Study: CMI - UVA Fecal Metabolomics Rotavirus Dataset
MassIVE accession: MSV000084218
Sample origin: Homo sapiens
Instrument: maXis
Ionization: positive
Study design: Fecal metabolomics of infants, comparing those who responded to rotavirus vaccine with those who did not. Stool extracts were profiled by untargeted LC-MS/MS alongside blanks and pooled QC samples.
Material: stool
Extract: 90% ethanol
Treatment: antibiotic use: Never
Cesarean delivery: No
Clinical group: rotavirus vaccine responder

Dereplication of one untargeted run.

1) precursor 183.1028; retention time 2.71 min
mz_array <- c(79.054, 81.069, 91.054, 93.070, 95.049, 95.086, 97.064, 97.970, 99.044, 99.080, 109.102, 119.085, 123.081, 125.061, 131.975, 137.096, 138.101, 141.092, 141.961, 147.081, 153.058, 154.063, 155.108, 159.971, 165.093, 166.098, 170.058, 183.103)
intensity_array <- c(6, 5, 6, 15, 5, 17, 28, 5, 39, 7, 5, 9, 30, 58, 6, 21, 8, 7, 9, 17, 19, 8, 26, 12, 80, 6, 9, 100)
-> The ion is C10H15O3+. (p = 1.00).
Annotated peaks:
- m/z 79.054 C6H7+
- m/z 81.069 C6H9+
- m/z 91.054 C7H7+ (C3H8O3 lost)
- m/z 93.070 C7H9+ (C3H6O3 lost)
- m/z 95.049 C6H7O+ (C4H8O2 lost)
- m/z 95.086 C7H11+ (C3H4O3 lost)
- m/z 97.064 C6H9O+ (C4H6O2 lost)
- m/z 99.044 C5H7O2+ (C5H8O lost)
- m/z 99.080 C6H11O+ (C4H4O2 lost)
- m/z 109.102 C8H13+ (C2H2O3 lost)
- m/z 119.085 C9H11+ (CH2O2 + H2O lost)
- m/z 123.081 C8H11O+ (C2H4O2 lost)
- m/z 125.061 C7H9O2+ (C3H6O lost)
- m/z 137.096 C9H13O+ (CH2O2 lost)
- m/z 141.092 C8H13O2+ (C2H2O lost)
- m/z 147.081 C10H11O+ (2 H2O lost)
- m/z 155.108 C9H15O2+ (CO lost)
- m/z 165.093 C10H13O2+ (H2O lost)
- m/z 183.103 precursor

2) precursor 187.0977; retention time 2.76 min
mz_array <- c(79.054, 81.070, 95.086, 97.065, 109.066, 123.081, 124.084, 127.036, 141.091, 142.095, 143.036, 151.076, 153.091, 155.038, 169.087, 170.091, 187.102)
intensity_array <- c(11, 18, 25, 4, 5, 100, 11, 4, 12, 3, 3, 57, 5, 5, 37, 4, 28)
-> The ion is C9H15O4+. (p = 1.00).
Annotated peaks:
- m/z 79.054 C6H7+
- m/z 81.070 C6H9+
- m/z 95.086 C7H11+ (C2H4O4 lost)
- m/z 109.066 C7H9O+ (C2H6O3 lost)
- m/z 123.081 C8H11O+ (CH2O2 + H2O lost)
- m/z 141.091 C8H13O2+ (CH2O2 lost)
- m/z 151.076 C9H11O2+ (2 H2O lost)
- m/z 169.087 C9H13O3+ (H2O lost)

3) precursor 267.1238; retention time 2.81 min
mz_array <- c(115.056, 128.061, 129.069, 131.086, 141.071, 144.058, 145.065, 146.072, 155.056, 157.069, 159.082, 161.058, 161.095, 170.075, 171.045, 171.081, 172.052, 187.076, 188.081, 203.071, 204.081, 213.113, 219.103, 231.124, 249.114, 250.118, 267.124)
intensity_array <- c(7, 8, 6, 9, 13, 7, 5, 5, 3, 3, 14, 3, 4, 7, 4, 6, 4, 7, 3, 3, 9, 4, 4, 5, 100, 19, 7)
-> C14H19O5+; most likely C14H18O5 as [M+H]+. No structure assigned. (p = 0.91).
Annotated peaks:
- m/z 129.069 C10H9+
- m/z 131.086 C10H11+
- m/z 141.071 C11H9+
- m/z 145.065 C10H9O+
- m/z 159.082 C11H11O+
- m/z 171.081 C12H11O+ (C2H8O4 lost)
- m/z 187.076 C12H11O2+ (C2H8O3 lost)
- m/z 213.113 C11H17O4+ (C3H2O lost)
- m/z 219.103 C13H15O3+ (CH4O2 lost)
- m/z 249.114 C14H17O4+ (H2O lost)
- m/z 267.124 precursor

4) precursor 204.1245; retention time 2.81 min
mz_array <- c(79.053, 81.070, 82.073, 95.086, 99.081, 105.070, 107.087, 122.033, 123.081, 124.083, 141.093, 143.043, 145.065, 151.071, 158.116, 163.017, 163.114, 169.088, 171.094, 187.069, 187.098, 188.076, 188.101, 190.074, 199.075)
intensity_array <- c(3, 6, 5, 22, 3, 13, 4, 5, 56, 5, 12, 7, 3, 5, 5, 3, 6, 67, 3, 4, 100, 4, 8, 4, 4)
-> C9H18NO4+; most likely C9H14O4 as [M+NH4]+. No structure assigned. (p = 0.93).
Ranked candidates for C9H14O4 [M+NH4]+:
- 5-(2-Methylpropyl)tetrahydro-2-oxo-3-furancarboxylic acid, CC(C)CC1CC(C(=O)O)C(=O)O1: 0.12
- 5-Butyltetrahydro-2-oxo-3-furancarboxylic acid, CCCCC1CC(C(=O)O)C(=O)O1: 0.05
- 3-(Carboxymethyl)-2,2-dimethylcyclobutanecarboxylic acid, CC1(C)C(CC(=O)O)CC1C(=O)O: 0.03
- 4-butyl-5-oxooxolane-2-carboxylic acid, CCCCC1CC(C(=O)O)OC1=O: 0.03
- not listed: 0.77
Annotated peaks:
- m/z 81.070 C6H9+
- m/z 95.086 C7H11+
- m/z 105.070 C8H9+ (CH9NO4 lost)
- m/z 107.087 C8H11+ (CH7NO4 lost)
- m/z 123.081 C8H11O+ (CH7NO3 lost)
- m/z 169.088 C9H13O3+ (H2O + NH3 lost)
- m/z 187.098 C9H15O4+ (NH3 lost)

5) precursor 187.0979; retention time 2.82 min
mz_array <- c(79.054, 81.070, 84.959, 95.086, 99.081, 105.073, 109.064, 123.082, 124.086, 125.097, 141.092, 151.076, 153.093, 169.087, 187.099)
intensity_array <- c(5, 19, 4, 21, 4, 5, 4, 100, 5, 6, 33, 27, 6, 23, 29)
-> The ion is C9H15O4+. (p = 1.00).
Annotated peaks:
- m/z 79.054 C6H7+
- m/z 81.070 C6H9+
- m/z 95.086 C7H11+ (C2H4O4 lost)
- m/z 123.082 C8H11O+ (CH2O2 + H2O lost)
- m/z 125.097 C8H13O+ (CH2O3 lost)
- m/z 141.092 C8H13O2+ (CH2O2 lost)
- m/z 151.076 C9H11O2+ (2 H2O lost)
- m/z 169.087 C9H13O3+ (H2O lost)
- m/z 187.099 precursor

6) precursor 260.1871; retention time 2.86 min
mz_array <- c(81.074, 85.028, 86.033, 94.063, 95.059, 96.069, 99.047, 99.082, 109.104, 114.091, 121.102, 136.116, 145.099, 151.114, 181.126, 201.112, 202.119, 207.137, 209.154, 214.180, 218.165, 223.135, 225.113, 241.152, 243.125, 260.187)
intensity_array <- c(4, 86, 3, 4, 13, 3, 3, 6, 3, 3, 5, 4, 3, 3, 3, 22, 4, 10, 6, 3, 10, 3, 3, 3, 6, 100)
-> The ion is C13H26NO4+. (p = 0.99).
Annotated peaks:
- m/z 85.028 C4H5O2+
- m/z 99.082 C6H11O+
- m/z 121.102 C9H13+
- m/z 201.112 C10H17O4+ (C3H9N lost)
- m/z 260.187 precursor

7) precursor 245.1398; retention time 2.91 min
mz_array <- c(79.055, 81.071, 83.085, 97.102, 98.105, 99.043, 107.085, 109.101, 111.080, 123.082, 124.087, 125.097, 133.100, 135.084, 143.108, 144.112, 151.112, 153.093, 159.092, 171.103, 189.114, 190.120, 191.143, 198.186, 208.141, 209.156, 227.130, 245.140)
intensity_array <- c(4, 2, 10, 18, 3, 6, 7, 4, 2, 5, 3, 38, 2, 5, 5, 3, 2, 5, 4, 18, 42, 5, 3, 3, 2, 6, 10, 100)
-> The ion is C12H21O5+. (p = 0.98).
Annotated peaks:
- m/z 79.055 C6H7+
- m/z 81.071 C6H9+
- m/z 83.085 C6H11+
- m/z 97.102 C7H13+
- m/z 99.043 C5H7O2+
- m/z 107.085 C8H11+
- m/z 109.101 C8H13+
- m/z 111.080 C7H11O+
- m/z 123.082 C8H11O+
- m/z 125.097 C8H13O+
- m/z 143.108 C8H15O2+
- m/z 151.112 C10H15O+ (C2H6O4 lost)
- m/z 171.103 C9H15O3+ (C3H6O2 lost)
- m/z 189.114 C9H17O4+ (C3H4O lost)
- m/z 227.130 C12H19O4+ (H2O lost)
- m/z 245.140 precursor

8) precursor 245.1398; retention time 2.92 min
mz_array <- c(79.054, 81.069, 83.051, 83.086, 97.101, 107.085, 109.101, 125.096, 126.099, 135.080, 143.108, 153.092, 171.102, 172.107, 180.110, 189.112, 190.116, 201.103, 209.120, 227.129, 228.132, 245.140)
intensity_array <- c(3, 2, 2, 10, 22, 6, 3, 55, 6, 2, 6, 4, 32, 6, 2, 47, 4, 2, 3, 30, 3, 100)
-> The ion is C12H21O5+. (p = 0.99).
Annotated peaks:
- m/z 79.054 C6H7+
- m/z 81.069 C6H9+
- m/z 83.086 C6H11+
- m/z 97.101 C7H13+
- m/z 107.085 C8H11+
- m/z 109.101 C8H13+
- m/z 125.096 C8H13O+
- m/z 135.080 C9H11O+
- m/z 143.108 C8H15O2+
- m/z 153.092 C9H13O2+ (C3H8O3 lost)
- m/z 171.102 C9H15O3+ (C3H6O2 lost)
- m/z 189.112 C9H17O4+ (C3H4O lost)
- m/z 209.120 C12H17O3+ (2 H2O lost)
- m/z 227.129 C12H19O4+ (H2O lost)
- m/z 245.140 precursor

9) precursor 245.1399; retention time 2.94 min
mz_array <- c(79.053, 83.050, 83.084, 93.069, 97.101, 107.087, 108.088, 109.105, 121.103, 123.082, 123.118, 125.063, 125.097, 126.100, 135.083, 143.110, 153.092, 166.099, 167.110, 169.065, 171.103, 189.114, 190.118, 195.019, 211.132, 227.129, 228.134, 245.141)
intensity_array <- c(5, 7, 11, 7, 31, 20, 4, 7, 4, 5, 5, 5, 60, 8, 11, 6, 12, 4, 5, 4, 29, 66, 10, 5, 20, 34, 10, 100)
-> The ion is C12H21O5+. (p = 0.99).
Annotated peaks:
- m/z 79.053 C6H7+
- m/z 83.050 C5H7O+
- m/z 93.069 C7H9+
- m/z 97.101 C7H13+
- m/z 107.087 C8H11+
- m/z 121.103 C9H13+
- m/z 123.082 C8H11O+
- m/z 123.118 C9H15+
- m/z 125.097 C8H13O+
- m/z 153.092 C9H13O2+ (C3H8O3 lost)
- m/z 171.103 C9H15O3+ (C3H6O2 lost)
- m/z 189.114 C9H17O4+ (C3H4O lost)
- m/z 227.129 C12H19O4+ (H2O lost)
- m/z 245.141 precursor

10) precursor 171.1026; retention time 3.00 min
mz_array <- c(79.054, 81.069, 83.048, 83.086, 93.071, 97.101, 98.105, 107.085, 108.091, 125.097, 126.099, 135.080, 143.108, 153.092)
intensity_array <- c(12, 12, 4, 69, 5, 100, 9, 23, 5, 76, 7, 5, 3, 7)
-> The ion is C9H15O3+. (p = 1.00).
Annotated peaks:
- m/z 79.054 C6H7+ (C3H8O3 lost)
- m/z 81.069 C6H9+ (C3H6O3 lost)
- m/z 83.086 C6H11+ (C3H4O3 lost)
- m/z 93.071 C7H9+ (C2H6O3 lost)
- m/z 97.101 C7H13+ (C2H2O3 lost)
- m/z 107.085 C8H11+ (CH2O2 + H2O lost)
- m/z 125.097 C8H13O+ (CH2O2 lost)
- m/z 135.080 C9H11O+ (2 H2O lost)
- m/z 153.092 C9H13O2+ (H2O lost)

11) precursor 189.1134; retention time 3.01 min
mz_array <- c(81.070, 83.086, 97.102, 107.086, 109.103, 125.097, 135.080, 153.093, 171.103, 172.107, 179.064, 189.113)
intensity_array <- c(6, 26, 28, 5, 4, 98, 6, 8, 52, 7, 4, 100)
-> The ion is C9H17O4+. (p = 1.00).
Annotated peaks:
- m/z 81.070 C6H9+
- m/z 83.086 C6H11+
- m/z 97.102 C7H13+ (C2H4O4 lost)
- m/z 107.086 C8H11+ (CH6O4 lost)
- m/z 125.097 C8H13O+ (CH2O2 + H2O lost)
- m/z 135.080 C9H11O+ (3 H2O lost)
- m/z 153.093 C9H13O2+ (2 H2O lost)
- m/z 171.103 C9H15O3+ (H2O lost)
- m/z 189.113 precursor

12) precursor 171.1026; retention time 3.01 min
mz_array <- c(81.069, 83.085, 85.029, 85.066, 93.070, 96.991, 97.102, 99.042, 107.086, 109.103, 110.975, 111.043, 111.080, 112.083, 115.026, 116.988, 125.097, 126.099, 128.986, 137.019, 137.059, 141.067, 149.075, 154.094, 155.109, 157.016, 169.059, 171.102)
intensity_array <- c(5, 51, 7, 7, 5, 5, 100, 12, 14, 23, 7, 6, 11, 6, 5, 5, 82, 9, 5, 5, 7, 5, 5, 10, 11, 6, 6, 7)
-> The ion is C9H15O3+. (p = 1.00).
Ranked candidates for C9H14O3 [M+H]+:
- 3-butyl-3-methyloxolane-2,5-dione, CCCCC1(C)CC(=O)OC1=O: 0.06
- 4-butyloxane-2,6-dione, CCCCC1CC(=O)OC(=O)C1: 0.04
- not listed: 0.90
Annotated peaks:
- m/z 81.069 C6H9+ (C3H6O3 lost)
- m/z 83.085 C6H11+ (C3H4O3 lost)
- m/z 85.029 C4H5O2+ (C5H10O lost)
- m/z 93.070 C7H9+ (C2H6O3 lost)
- m/z 97.102 C7H13+ (C2H2O3 lost)
- m/z 107.086 C8H11+ (CH2O2 + H2O lost)
- m/z 109.103 C8H13+ (CH2O3 lost)
- m/z 111.080 C7H11O+ (C2H4O2 lost)
- m/z 125.097 C8H13O+ (CH2O2 lost)
- m/z 171.102 precursor

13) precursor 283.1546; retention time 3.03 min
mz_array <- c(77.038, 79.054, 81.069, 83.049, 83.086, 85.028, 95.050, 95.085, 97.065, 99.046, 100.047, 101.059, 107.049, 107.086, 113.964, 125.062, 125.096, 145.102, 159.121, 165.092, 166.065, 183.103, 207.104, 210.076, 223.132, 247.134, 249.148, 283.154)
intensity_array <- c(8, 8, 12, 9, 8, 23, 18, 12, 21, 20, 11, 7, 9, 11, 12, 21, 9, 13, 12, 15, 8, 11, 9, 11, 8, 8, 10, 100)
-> The ion is C15H23O5+. (p = 1.00).
Ranked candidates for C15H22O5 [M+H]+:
- artemisinin, CC1CCC2C(C)C(=O)OC3OC4(C)CCC1C32OO4: 0.48
- not listed: 0.52
Annotated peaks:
- m/z 77.038 C6H5+
- m/z 79.054 C6H7+
- m/z 81.069 C6H9+
- m/z 83.049 C5H7O+
- m/z 83.086 C6H11+
- m/z 85.028 C4H5O2+
- m/z 95.050 C6H7O+
- m/z 95.085 C7H11+
- m/z 97.065 C6H9O+
- m/z 101.059 C5H9O2+
- m/z 107.049 C7H7O+
- m/z 107.086 C8H11+
- m/z 125.096 C8H13O+
- m/z 145.102 C11H13+
- m/z 165.092 C10H13O2+
- m/z 183.103 C10H15O3+
- m/z 223.132 C13H19O3+ (C2H4O2 lost)
- m/z 247.134 C15H19O3+ (2 H2O lost)
- m/z 283.154 precursor

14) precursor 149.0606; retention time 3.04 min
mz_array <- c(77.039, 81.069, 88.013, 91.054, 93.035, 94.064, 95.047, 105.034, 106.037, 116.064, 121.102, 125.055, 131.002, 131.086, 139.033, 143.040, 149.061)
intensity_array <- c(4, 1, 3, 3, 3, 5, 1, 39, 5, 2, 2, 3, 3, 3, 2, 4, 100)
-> C9H9O2+; most likely C9H8O2 as [M+H]+. No structure assigned. (p = 0.94).
Ranked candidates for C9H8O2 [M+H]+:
- Vinyl benzoate, C=COC(=O)c1ccccc1: 0.30
- not listed: 0.70
Annotated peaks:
- m/z 77.039 C6H5+ (C3H4O2 lost)
- m/z 91.054 C7H7+ (C2H2O2 lost)
- m/z 105.034 C7H5O+ (C2H4O lost)
- m/z 149.061 precursor

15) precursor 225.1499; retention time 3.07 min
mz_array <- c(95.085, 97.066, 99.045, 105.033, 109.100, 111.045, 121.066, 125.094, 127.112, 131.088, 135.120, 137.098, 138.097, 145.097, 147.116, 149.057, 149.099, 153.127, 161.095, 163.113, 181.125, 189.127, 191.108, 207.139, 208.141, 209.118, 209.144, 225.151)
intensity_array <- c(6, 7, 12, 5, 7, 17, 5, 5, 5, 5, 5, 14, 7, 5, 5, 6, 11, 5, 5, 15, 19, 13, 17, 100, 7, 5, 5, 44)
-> The ion is C13H21O3+. (p = 0.96).
Annotated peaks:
- m/z 95.085 C7H11+
- m/z 97.066 C6H9O+
- m/z 99.045 C5H7O2+
- m/z 105.033 C7H5O+
- m/z 111.045 C6H7O2+
- m/z 121.066 C8H9O+
- m/z 127.112 C8H15O+ (C5H6O2 lost)
- m/z 137.098 C9H13O+ (C4H8O2 lost)
- m/z 163.113 C11H15O+ (C2H6O2 lost)
- m/z 189.127 C13H17O+ (2 H2O lost)
- m/z 191.108 C12H15O2+ (CH6O lost)
- m/z 207.139 C13H19O2+ (H2O lost)
- m/z 209.118 C12H17O3+ (CH4 lost)
- m/z 225.151 precursor

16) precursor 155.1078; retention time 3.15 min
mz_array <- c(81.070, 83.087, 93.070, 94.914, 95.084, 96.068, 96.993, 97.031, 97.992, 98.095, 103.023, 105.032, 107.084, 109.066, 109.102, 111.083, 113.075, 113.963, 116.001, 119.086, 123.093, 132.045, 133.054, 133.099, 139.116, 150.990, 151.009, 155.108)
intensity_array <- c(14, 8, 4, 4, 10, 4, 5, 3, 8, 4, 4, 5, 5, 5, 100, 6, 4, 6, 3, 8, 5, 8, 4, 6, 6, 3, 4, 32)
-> The ion is C9H15O2+. (p = 0.99).
Annotated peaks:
- m/z 81.070 C6H9+ (C3H6O2 lost)
- m/z 83.087 C6H11+ (C3H4O2 lost)
- m/z 109.066 C7H9O+ (C2H6O lost)
- m/z 109.102 C8H13+ (CH2O2 lost)
- m/z 119.086 C9H11+ (2 H2O lost)
- m/z 155.108 precursor

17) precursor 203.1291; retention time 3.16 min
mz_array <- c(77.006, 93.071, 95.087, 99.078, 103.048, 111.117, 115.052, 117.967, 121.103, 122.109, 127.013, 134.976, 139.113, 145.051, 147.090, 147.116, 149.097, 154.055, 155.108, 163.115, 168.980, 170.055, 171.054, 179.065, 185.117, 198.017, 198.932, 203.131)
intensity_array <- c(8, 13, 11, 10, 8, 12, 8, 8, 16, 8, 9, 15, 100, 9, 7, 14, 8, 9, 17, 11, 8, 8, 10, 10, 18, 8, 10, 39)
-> The ion is C10H19O4+. (p = 0.99).
Annotated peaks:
- m/z 93.071 C7H9+
- m/z 111.117 C8H15+ (C2H4O4 lost)
- m/z 121.103 C9H13+ (CH6O4 lost)
- m/z 139.113 C9H15O+ (CH2O2 + H2O lost)
- m/z 145.051 C6H9O4+ (C4H10 lost)
- m/z 149.097 C10H13O+ (3 H2O lost)
- m/z 155.108 C9H15O2+ (CH4O2 lost)
- m/z 185.117 C10H17O3+ (H2O lost)
- m/z 203.131 precursor

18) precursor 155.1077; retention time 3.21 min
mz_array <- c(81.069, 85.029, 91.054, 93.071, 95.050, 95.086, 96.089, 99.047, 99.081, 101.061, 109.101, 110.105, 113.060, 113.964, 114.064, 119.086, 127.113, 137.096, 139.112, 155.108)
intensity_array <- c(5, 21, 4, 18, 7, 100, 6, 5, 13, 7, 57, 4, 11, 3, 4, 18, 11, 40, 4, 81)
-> The ion is C9H15O2+. (p = 1.00).
Annotated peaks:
- m/z 81.069 C6H9+ (C3H6O2 lost)
- m/z 85.029 C4H5O2+ (C5H10 lost)
- m/z 91.054 C7H7+ (C2H8O2 lost)
- m/z 93.071 C7H9+ (C2H6O2 lost)
- m/z 95.050 C6H7O+ (C3H8O lost)
- m/z 95.086 C7H11+ (C2H4O2 lost)
- m/z 99.081 C6H11O+ (C3H4O lost)
- m/z 101.061 C5H9O2+ (C4H6 lost)
- m/z 109.101 C8H13+ (CH2O2 lost)
- m/z 113.060 C6H9O2+ (C3H6 lost)
- m/z 119.086 C9H11+ (2 H2O lost)
- m/z 127.113 C8H15O+ (CO lost)
- m/z 137.096 C9H13O+ (H2O lost)
- m/z 155.108 precursor

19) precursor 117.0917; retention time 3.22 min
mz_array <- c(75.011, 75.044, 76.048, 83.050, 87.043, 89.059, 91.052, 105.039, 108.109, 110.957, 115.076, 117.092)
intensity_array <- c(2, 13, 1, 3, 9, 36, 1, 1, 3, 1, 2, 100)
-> C6H13O2+; most likely C6H12O2 as [M+H]+. No structure assigned. (p = 0.97).
Ranked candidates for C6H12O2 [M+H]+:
- hexanoate, CCCCCC(=O)O: 0.37
- 4-Methylvaleric acid, CC(C)CCC(=O)O: 0.07
- 2-Methylvaleric Acid, CCCC(C)C(=O)O: 0.04
- 2,2-dimethylbutyric acid, CCC(C)(C)C(=O)O: 0.03
- 2-ethylbutyric acid, CCC(CC)C(=O)O: 0.03
- not listed: 0.46
Annotated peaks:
- m/z 75.044 C3H7O2+ (C3H6 lost)
- m/z 83.050 C5H7O+ (CH6O lost)
- m/z 87.043 C4H7O2+ (C2H6 lost)
- m/z 89.059 C4H9O2+ (C2H4 lost)
- m/z 117.092 precursor

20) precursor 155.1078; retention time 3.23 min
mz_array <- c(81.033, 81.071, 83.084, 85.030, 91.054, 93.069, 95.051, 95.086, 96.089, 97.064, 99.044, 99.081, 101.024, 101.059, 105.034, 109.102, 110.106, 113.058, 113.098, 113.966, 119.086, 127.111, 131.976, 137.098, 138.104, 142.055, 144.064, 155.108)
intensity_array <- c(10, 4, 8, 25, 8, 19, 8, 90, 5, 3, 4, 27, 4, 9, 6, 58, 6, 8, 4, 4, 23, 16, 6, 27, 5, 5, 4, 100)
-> The ion is C9H15O2+. (p = 1.00).
Annotated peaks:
- m/z 81.033 C5H5O+ (C4H10O lost)
- m/z 81.071 C6H9+ (C3H6O2 lost)
- m/z 85.030 C4H5O2+ (C5H10 lost)
- m/z 91.054 C7H7+ (C2H8O2 lost)
- m/z 93.069 C7H9+ (C2H6O2 lost)
- m/z 95.086 C7H11+ (C2H4O2 lost)
- m/z 99.044 C5H7O2+ (C4H8 lost)
- m/z 99.081 C6H11O+ (C3H4O lost)
- m/z 101.059 C5H9O2+ (C4H6 lost)
- m/z 109.102 C8H13+ (CH2O2 lost)
- m/z 119.086 C9H11+ (2 H2O lost)
- m/z 127.111 C8H15O+ (CO lost)
- m/z 155.108 precursor

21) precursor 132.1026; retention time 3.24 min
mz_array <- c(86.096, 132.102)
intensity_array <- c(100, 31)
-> C6H14NO2+; most likely C6H13NO2 as [M+H]+. No structure assigned. (p = 0.98).
Ranked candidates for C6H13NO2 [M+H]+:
- 2-(propylamino)propanoic acid, CCCNC(C)C(=O)O: 0.07
- Leucine, CC(C)CC(N)C(=O)O: 0.07
- not listed: 0.86
Annotated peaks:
- m/z 86.096 C5H12N+ (CH2O2 lost)
- m/z 132.102 precursor

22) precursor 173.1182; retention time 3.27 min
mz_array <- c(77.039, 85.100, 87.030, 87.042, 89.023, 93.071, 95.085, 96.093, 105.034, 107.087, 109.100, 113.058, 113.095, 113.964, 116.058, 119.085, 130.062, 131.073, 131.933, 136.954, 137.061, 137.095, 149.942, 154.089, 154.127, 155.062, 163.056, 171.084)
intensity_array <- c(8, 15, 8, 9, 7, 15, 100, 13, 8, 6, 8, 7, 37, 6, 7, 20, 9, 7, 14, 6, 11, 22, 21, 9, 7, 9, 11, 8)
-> The ion is C9H17O3+. (p = 0.94).
Ranked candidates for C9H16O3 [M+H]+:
- Prelactone B, CC(C)C1OC(=O)CC(O)C1C: 0.14
- 1-(1,2-dihydroxy-4-methylcyclohexyl)ethanone, CC(=O)C1(O)CCC(C)CC1O: 0.04
- not listed: 0.82
Annotated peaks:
- m/z 77.039 C6H5+ (C3H12O3 lost)
- m/z 89.023 C3H5O3+ (C6H12 lost)
- m/z 93.071 C7H9+ (C2H8O3 lost)
- m/z 95.085 C7H11+ (C2H6O3 lost)
- m/z 107.087 C8H11+ (CH6O3 lost)
- m/z 119.085 C9H11+ (3 H2O lost)
